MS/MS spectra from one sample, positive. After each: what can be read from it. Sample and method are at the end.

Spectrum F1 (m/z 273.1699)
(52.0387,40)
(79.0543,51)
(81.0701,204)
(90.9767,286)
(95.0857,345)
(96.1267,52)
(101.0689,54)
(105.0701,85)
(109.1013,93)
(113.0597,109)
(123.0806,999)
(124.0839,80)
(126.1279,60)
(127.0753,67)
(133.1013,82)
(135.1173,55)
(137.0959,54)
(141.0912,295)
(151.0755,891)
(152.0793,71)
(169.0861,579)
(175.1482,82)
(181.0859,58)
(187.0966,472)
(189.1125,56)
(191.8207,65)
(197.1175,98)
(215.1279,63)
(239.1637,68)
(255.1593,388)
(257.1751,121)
Ion formula C14H25O5+; adduct and structure open. tR 210 s.
Annotated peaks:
- 255.1593 = C14H23O4+ (H2O lost)
- 215.1279 = C11H19O4+ (C3H6O lost)
- 197.1175 = C11H17O3+ (C3H8O2 lost)
- 189.1125 = C9H17O4+ (C5H8O lost)
- 187.0966 = C9H15O4+ (C5H10O lost)
- 175.1482 = C13H19+ (CH6O5 lost)
- 169.0861 = C9H13O3+
- 141.0912 = C8H13O2+
- 137.0959 = C9H13O+
- 135.1173 = C10H15+
- 133.1013 = C10H13+
- 127.0753 = C7H11O2+
- 123.0806 = C8H11O+
- 113.0597 = C6H9O2+
- 109.1013 = C8H13+
- 105.0701 = C8H9+
- 95.0857 = C7H11+
- 81.0701 = C6H9+
- 79.0543 = C6H7+

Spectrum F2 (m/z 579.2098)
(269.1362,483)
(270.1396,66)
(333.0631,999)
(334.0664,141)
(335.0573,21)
Unknown. tR 194 s.

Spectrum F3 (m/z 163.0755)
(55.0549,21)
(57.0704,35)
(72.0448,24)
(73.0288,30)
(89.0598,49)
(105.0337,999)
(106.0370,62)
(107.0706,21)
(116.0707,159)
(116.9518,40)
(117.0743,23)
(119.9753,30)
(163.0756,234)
Ion formula C10H11O2+; adduct and structure open. Possibly formed in the source. tR 210 s.
Annotated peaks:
- 163.0756 = C10H11O2+ (precursor)
- 105.0337 = C7H5O+ (C3H6O lost)

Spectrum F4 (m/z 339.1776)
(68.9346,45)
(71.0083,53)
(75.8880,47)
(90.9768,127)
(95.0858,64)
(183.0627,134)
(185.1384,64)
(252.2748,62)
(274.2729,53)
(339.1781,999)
Unknown. tR 240 s.

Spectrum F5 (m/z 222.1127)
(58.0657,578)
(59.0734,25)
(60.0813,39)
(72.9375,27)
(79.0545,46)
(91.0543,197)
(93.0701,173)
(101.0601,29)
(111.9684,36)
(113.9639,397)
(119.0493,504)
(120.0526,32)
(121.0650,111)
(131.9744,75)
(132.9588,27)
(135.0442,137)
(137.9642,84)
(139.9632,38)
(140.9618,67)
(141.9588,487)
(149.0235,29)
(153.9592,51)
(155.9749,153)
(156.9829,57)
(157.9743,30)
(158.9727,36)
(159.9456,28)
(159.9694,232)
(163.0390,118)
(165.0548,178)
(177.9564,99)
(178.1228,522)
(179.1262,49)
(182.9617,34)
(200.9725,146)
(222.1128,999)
Ion formula C12H16NO3+; adduct and structure open. tR 240 s.
Annotated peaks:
- 222.1128 = C12H16NO3+ (precursor)
- 178.1228 = C11H16NO+ (CO2 lost)
- 165.0548 = C9H9O3+ (C3H7N lost)
- 163.0390 = C9H7O3+ (C3H9N lost)
- 149.0235 = C8H5O3+ (C4H11N lost)
- 135.0442 = C8H7O2+ (C4H9NO lost)
- 121.0650 = C8H9O+
- 119.0493 = C8H7O+
- 101.0601 = C5H9O2+
- 93.0701 = C7H9+
- 91.0543 = C7H7+
- 79.0545 = C6H7+
- 60.0813 = C3H10N+
- 58.0657 = C3H8N+

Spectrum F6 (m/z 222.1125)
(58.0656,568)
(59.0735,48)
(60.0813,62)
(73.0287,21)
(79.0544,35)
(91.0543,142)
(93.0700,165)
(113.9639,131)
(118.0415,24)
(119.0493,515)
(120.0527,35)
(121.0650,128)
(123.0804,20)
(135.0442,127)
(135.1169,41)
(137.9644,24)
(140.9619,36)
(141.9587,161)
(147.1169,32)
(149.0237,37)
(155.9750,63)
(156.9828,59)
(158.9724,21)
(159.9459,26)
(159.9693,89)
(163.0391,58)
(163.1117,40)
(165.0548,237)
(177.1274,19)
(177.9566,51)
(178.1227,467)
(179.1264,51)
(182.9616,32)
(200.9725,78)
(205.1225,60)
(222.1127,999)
Ion formula C12H16NO3+; adduct and structure open. tR 196 s.
Annotated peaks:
- 222.1127 = C12H16NO3+ (precursor)
- 178.1227 = C11H16NO+ (CO2 lost)
- 165.0548 = C9H9O3+ (C3H7N lost)
- 163.1117 = C11H15O+ (CHNO2 lost)
- 163.0391 = C9H7O3+ (C3H9N lost)
- 149.0237 = C8H5O3+ (C4H11N lost)
- 147.1169 = C11H15+ (CHNO3 lost)
- 135.1169 = C10H15+ (C2HNO3 lost)
- 135.0442 = C8H7O2+ (C4H9NO lost)
- 121.0650 = C8H9O+
- 119.0493 = C8H7O+
- 93.0700 = C7H9+
- 91.0543 = C7H7+
- 79.0544 = C6H7+
- 60.0813 = C3H10N+
- 58.0656 = C3H8N+

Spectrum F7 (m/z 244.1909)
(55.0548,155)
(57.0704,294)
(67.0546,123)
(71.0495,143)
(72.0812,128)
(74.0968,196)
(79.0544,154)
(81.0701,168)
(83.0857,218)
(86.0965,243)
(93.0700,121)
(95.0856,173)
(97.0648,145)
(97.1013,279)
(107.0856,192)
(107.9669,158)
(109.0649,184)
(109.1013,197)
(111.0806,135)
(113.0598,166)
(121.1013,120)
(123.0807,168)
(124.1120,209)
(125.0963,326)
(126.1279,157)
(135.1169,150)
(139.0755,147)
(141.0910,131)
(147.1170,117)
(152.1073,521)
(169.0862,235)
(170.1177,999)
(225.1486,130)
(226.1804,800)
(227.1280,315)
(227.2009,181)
C13H26NO3+; most likely C13H25NO3 as [M+H]+. No structure assigned. tR 204 s.
Annotated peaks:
- 226.1804 = C13H24NO2+ (H2O lost)
- 170.1177 = C9H16NO2+ (C4H10O lost)
- 147.1170 = C11H15+ (C2H11NO3 lost)
- 141.0910 = C8H13O2+
- 135.1169 = C10H15+
- 126.1279 = C8H16N+
- 125.0963 = C8H13O+
- 124.1120 = C8H14N+
- 123.0807 = C8H11O+
- 121.1013 = C9H13+
- 113.0598 = C6H9O2+
- 111.0806 = C7H11O+
- 109.1013 = C8H13+
- 109.0649 = C7H9O+
- 107.0856 = C8H11+
- 97.1013 = C7H13+
- 97.0648 = C6H9O+
- 95.0856 = C7H11+
- 93.0700 = C7H9+
- 86.0965 = C5H12N+
- 83.0857 = C6H11+
- 81.0701 = C6H9+
- 79.0544 = C6H7+
- 74.0968 = C4H12N+
- 72.0812 = C4H10N+
- 71.0495 = C4H7O+
- 67.0546 = C5H7+
- 57.0704 = C4H9+
- 55.0548 = C4H7+

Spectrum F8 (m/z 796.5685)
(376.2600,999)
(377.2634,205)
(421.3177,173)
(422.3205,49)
Not annotated. tR 272 s.

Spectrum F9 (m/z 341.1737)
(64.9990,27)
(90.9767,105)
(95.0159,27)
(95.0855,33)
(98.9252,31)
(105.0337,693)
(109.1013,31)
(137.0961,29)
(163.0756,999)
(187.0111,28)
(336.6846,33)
Unassigned. tR 258 s.

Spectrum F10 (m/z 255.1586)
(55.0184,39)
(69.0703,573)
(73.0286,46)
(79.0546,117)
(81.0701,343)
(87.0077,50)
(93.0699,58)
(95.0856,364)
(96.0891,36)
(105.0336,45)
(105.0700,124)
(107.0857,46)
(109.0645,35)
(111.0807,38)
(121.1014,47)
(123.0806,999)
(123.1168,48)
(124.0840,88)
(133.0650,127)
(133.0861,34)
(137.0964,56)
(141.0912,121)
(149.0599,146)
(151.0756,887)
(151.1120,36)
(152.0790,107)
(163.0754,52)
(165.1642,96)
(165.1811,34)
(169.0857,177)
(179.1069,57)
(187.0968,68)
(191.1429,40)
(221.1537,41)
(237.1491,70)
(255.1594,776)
Ion formula C14H23O4+; adduct and structure open. tR 217 s.
Annotated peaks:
- 255.1594 = C14H23O4+ (precursor)
- 237.1491 = C14H21O3+ (H2O lost)
- 187.0968 = C9H15O4+ (C5H8 lost)
- 179.1069 = C11H15O2+ (C3H8O2 lost)
- 169.0857 = C9H13O3+ (C5H10O lost)
- 165.1642 = C12H21+ (C2H2O4 lost)
- 151.0756 = C9H11O2+
- 141.0912 = C8H13O2+
- 137.0964 = C9H13O+
- 133.0650 = C9H9O+
- 123.1168 = C9H15+
- 123.0806 = C8H11O+
- 121.1014 = C9H13+
- 107.0857 = C8H11+
- 105.0700 = C8H9+
- 105.0336 = C7H5O+
- 95.0856 = C7H11+
- 93.0699 = C7H9+
- 87.0077 = C3H3O3+
- 81.0701 = C6H9+
- 79.0546 = C6H7+
- 73.0286 = C3H5O2+
- 69.0703 = C5H9+

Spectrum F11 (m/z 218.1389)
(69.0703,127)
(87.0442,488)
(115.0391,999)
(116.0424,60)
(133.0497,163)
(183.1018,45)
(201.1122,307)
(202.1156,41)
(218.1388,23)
Ion formula C10H20NO4+; adduct and structure open. tR 207 s.
Annotated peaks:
- 218.1388 = C10H20NO4+ (precursor)
- 201.1122 = C10H17O4+ (NH3 lost)
- 183.1018 = C10H15O3+ (H2O + NH3 lost)
- 133.0497 = C5H9O4+ (C5H11N lost)
- 115.0391 = C5H7O3+
- 87.0442 = C4H7O2+
- 69.0703 = C5H9+

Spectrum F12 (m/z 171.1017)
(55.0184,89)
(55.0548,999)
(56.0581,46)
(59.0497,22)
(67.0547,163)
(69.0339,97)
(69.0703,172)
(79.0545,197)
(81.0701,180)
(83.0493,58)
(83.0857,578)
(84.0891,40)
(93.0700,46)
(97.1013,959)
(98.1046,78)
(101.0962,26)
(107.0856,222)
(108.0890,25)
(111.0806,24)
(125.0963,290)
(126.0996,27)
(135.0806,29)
Ion formula C9H15O3+; adduct and structure open. Class: Lactones. tR 224 s.
Annotated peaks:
- 125.0963 = C8H13O+ (CH2O2 lost)
- 107.0856 = C8H11+ (CH2O2 + H2O lost)
- 97.1013 = C7H13+ (C2H2O3 lost)
- 93.0700 = C7H9+ (C2H6O3 lost)
- 83.0857 = C6H11+ (C3H4O3 lost)
- 83.0493 = C5H7O+ (C4H8O2 lost)
- 81.0701 = C6H9+ (C3H6O3 lost)
- 79.0545 = C6H7+ (C3H8O3 lost)
- 69.0703 = C5H9+
- 69.0339 = C4H5O+
- 67.0547 = C5H7+
- 55.0548 = C4H7+
- 55.0184 = C3H3O+

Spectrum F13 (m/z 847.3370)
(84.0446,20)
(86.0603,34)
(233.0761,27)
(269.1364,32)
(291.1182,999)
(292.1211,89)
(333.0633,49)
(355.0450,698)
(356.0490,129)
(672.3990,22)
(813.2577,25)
Unassigned. tR 195 s.

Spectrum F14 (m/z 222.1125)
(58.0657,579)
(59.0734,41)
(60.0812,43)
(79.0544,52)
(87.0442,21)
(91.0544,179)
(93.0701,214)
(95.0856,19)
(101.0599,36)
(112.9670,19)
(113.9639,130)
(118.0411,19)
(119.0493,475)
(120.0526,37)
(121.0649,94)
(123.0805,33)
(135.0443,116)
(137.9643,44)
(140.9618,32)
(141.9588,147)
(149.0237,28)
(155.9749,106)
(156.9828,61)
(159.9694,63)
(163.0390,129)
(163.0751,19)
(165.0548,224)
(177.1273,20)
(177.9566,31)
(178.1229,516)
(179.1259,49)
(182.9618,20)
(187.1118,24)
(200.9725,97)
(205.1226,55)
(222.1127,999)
Ion formula C12H16NO3+; adduct and structure open. tR 207 s.
Annotated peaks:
- 222.1127 = C12H16NO3+ (precursor)
- 178.1229 = C11H16NO+ (CO2 lost)
- 165.0548 = C9H9O3+ (C3H7N lost)
- 163.0390 = C9H7O3+ (C3H9N lost)
- 149.0237 = C8H5O3+ (C4H11N lost)
- 135.0443 = C8H7O2+ (C4H9NO lost)
- 123.0805 = C8H11O+ (C4H5NO2 lost)
- 121.0649 = C8H9O+
- 119.0493 = C8H7O+
- 101.0599 = C5H9O2+
- 93.0701 = C7H9+
- 91.0544 = C7H7+
- 79.0544 = C6H7+
- 60.0812 = C3H10N+
- 58.0657 = C3H8N+

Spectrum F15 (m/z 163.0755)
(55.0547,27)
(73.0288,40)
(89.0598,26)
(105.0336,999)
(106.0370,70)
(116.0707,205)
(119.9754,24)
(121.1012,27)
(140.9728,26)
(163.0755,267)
Ion formula C10H11O2+; adduct and structure open. tR 237 s.
Annotated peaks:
- 163.0755 = C10H11O2+ (precursor)
- 105.0336 = C7H5O+ (C3H6O lost)
- 73.0288 = C3H5O2+ (C7H6 lost)
Ranked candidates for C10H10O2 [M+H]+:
- Benzoylacetone, CC(=O)CC(=O)c1ccccc1, p=0.30
- Allyl benzoate, C=CCOC(=O)c1ccccc1, p=0.10
- none of these, p=0.60

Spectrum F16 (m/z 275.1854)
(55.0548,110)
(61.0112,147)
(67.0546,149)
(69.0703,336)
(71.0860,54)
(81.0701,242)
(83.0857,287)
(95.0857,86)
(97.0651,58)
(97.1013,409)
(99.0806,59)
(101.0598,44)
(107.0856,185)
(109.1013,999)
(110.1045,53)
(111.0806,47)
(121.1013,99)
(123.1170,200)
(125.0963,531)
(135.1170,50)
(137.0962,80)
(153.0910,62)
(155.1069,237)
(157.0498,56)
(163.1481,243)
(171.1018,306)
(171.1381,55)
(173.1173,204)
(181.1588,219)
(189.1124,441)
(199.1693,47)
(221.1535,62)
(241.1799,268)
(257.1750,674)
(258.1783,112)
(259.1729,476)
C14H27O5+; most likely C14H26O5 as [M+H]+. No structure assigned. tR 235 s.
Annotated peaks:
- 257.1750 = C14H25O4+ (H2O lost)
- 221.1535 = C14H21O2+ (3 H2O lost)
- 199.1693 = C12H23O2+ (C2H4O3 lost)
- 189.1124 = C9H17O4+ (C5H10O lost)
- 181.1588 = C12H21O+ (C2H6O4 lost)
- 173.1173 = C9H17O3+
- 171.1381 = C10H19O2+
- 171.1018 = C9H15O3+
- 163.1481 = C12H19+
- 155.1069 = C9H15O2+
- 137.0962 = C9H13O+
- 135.1170 = C10H15+
- 125.0963 = C8H13O+
- 123.1170 = C9H15+
- 121.1013 = C9H13+
- 111.0806 = C7H11O+
- 109.1013 = C8H13+
- 107.0856 = C8H11+
- 101.0598 = C5H9O2+
- 99.0806 = C6H11O+
- 97.1013 = C7H13+
- 97.0651 = C6H9O+
- 95.0857 = C7H11+
- 83.0857 = C6H11+
- 81.0701 = C6H9+
- 71.0860 = C5H11+
- 69.0703 = C5H9+
- 67.0546 = C5H7+
- 55.0548 = C4H7+
Ranked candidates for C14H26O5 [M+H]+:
- neopentyl glycol azelate, CC(C)(CO)COC(=O)CCCCCCCC(=O)O, p=0.32
- none of these, p=0.68

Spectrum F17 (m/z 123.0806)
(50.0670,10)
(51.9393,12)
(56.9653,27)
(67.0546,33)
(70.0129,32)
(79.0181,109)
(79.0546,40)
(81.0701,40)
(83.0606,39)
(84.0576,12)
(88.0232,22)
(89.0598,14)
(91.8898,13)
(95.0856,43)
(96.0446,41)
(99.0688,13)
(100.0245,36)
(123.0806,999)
C8H11O+; most likely C8H10O as [M+H]+. No structure assigned. tR 198 s.
Annotated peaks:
- 123.0806 = C8H11O+ (precursor)
- 95.0856 = C7H11+ (CO lost)
- 81.0701 = C6H9+ (C2H2O lost)
- 79.0546 = C6H7+ (C2H4O lost)
- 79.0181 = C5H3O+ (C3H8 lost)
- 67.0546 = C5H7+ (C3H4O lost)

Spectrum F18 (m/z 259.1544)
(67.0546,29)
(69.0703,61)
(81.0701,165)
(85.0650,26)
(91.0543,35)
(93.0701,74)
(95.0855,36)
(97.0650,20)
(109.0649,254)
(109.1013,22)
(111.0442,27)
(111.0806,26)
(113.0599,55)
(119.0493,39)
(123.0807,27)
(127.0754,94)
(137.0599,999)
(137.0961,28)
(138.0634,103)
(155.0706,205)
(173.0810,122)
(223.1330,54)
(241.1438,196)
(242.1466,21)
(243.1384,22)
C13H23O5+; most likely C13H22O5 as [M+H]+. No structure assigned. tR 201 s.
Annotated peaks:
- 241.1438 = C13H21O4+ (H2O lost)
- 223.1330 = C13H19O3+ (2 H2O lost)
- 173.0810 = C8H13O4+ (C5H10O lost)
- 155.0706 = C8H11O3+
- 137.0599 = C8H9O2+
- 127.0754 = C7H11O2+
- 113.0599 = C6H9O2+
- 109.0649 = C7H9O+
- 93.0701 = C7H9+
- 81.0701 = C6H9+
- 69.0703 = C5H9+

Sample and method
Species: Mus musculus
Mass spectrometer: Q Exactive
Preparation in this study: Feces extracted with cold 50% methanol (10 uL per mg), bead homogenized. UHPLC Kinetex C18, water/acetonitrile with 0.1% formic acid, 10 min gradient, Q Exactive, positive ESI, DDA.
Sample: material: serum; method: C18 positive mode DDA Q Exactive
Dataset: Maternal Infant Mouse Antibiotics
Keywords: antibiotics, milk
Repository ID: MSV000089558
